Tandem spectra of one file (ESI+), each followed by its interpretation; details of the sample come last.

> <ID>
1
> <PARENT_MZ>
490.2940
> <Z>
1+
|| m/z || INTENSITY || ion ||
|| 86.0972 || 8 || C5H12N+ ||
|| 104.1075 || 93 || C5H14NO+ ||
|| 184.0736 || 100 || C5H15NO4P+ ||
|| 334.2607 || 5 ||  ||
|| 472.2828 || 9 || C24H43NO6P+ (loss of H2O) ||
|| 490.2932 || 31 || precursor ||
Call: LPC 16:3, C24H44NO7P, [M+H]+; lysophosphatidylcholine by its class-specific fragments. Elutes at 7.2 min.

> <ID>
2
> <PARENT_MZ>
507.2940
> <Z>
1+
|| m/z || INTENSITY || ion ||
|| 201.0370 || 3 || C6H10NaO6+ ||
|| 203.0528 || 35 || C6H12NaO6+ ||
|| 327.2295 || 64 || C20H32NaO2+ (loss of C6H12O6) ||
|| 329.2459 || 3 || C20H34NaO2+ (loss of C6H10O6) ||
|| 507.2933 || 100 || precursor ||
Call: C26H44NaO8+; most likely C26H44O8 as [M+Na]+. No structure assigned. Likely class: Prenol lipids. (p = 0.99). Elutes at 5.8 min.

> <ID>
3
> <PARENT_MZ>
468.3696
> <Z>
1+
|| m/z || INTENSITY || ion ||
|| 158.1177 || 20 || C8H16NO2+ ||
|| 196.1700 || 10 || C12H22NO+ ||
|| 238.1803 || 13 || C14H24NO2+ ||
|| 254.2116 || 20 || C15H28NO2+ ||
|| 256.1908 || 100 || C14H26NO3+ ||
|| 372.3260 || 6 || C25H42NO+ (loss of C2H8O4) ||
|| 432.3476 || 56 || C27H46NO3+ (loss of 2 H2O) ||
|| 450.3581 || 10 || C27H48NO4+ (loss of H2O) ||
Call: Tentative composition C27H50NO5+. (p = 0.68). Elutes at 5.8 min.

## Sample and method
Sample origin: Nicotiana tabacum
MS platform: Orbitrap Fusion
Study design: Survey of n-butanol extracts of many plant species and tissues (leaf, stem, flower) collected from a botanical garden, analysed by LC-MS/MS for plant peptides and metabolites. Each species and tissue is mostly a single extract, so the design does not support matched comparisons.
Setting: botanical garden, adult live plants
Material: leaf
Study: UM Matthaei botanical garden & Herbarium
